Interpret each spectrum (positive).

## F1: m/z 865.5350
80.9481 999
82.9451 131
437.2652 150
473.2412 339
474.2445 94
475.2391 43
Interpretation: No confident match or formula. Observed at 297 s.

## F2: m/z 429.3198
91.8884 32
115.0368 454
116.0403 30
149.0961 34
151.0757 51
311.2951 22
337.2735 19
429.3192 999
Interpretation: Likely formula C22H46O6 ([M+Na]+, ion C22H46NaO6+). Observed at 344 s.
Annotated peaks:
  115.0368 C3H8NaO3+
  149.0961 C10H13O+
  151.0757 C9H11O2+
  311.2951 C20H39O2+
  337.2735 C21H37O3+ (CH9NaO3 lost)
  429.3192 C22H46NaO6+ precursor

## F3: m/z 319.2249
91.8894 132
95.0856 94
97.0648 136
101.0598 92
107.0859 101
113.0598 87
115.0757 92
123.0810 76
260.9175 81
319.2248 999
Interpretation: Ion formula C18H32NaO3+; adduct and structure open. This ion alone may not settle the call. Observed at 346 s.
Annotated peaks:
  95.0856 C7H11+
  97.0648 C6H9O+
  101.0598 C5H9O2+
  107.0859 C8H11+
  113.0598 C6H9O2+
  115.0757 C6H11O2+
  123.0810 C8H11O+
  319.2248 C18H32NaO3+ precursor

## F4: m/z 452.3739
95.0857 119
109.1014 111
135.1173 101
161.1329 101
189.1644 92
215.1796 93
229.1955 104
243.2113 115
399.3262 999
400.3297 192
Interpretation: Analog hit: ChenoDeoxyCholic acid | CC(CCC(=O)O)C1CCC2C3C(O)CC4CC(O)CCC4(C)C3CCC12C | [M+NH4]+ | delta +42.0470 | +C3H6. Likely C27H46O4, observed as [M+NH4]+. The link is tentative. Observed at 347 s.
Annotated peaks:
  95.0857 C7H11+
  109.1014 C8H13+
  135.1173 C10H15+
  161.1329 C12H17+
  189.1644 C14H21+
  215.1796 C16H23+
  229.1955 C17H25+
  243.2113 C18H27+
  399.3262 C27H43O2+ (2 H2O + NH3 lost)

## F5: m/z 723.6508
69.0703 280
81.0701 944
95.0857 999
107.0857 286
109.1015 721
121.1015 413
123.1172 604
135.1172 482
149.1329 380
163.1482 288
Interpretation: Best formula C45H86O6 as [M+H]+; not identified further. Observed at 381 s.
Annotated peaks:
  69.0703 C5H9+
  81.0701 C6H9+
  95.0857 C7H11+
  107.0857 C8H11+
  109.1015 C8H13+
  121.1015 C9H13+
  123.1172 C9H15+
  135.1172 C10H15+
  149.1329 C11H17+
  163.1482 C12H19+

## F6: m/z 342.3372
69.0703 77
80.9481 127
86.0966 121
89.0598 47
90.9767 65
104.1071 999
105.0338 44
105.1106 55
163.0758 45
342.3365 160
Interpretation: Likely formula C21H43NO2 ([M+H]+, ion C21H44NO2+). Observed at 403 s.
Chance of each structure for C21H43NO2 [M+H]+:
  N-[(2R)-1-hydroxy-3-methylbutan-2-yl]hexadecanamide, CCCCCCCCCCCCCCCC(=O)NC(CO)C(C)C (30%)
  not listed (70%)
Annotated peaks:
  69.0703 C5H9+
  86.0966 C5H12N+
  104.1071 C5H14NO+
  342.3365 C21H44NO2+ precursor

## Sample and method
Organism: Homo sapiens
Instrument: Q Exactive
Preparation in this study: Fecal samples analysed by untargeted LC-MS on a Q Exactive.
Clinical group: inflammatory bowel disease
Material: feces
Study: IBD Stool Samples Metabolomics
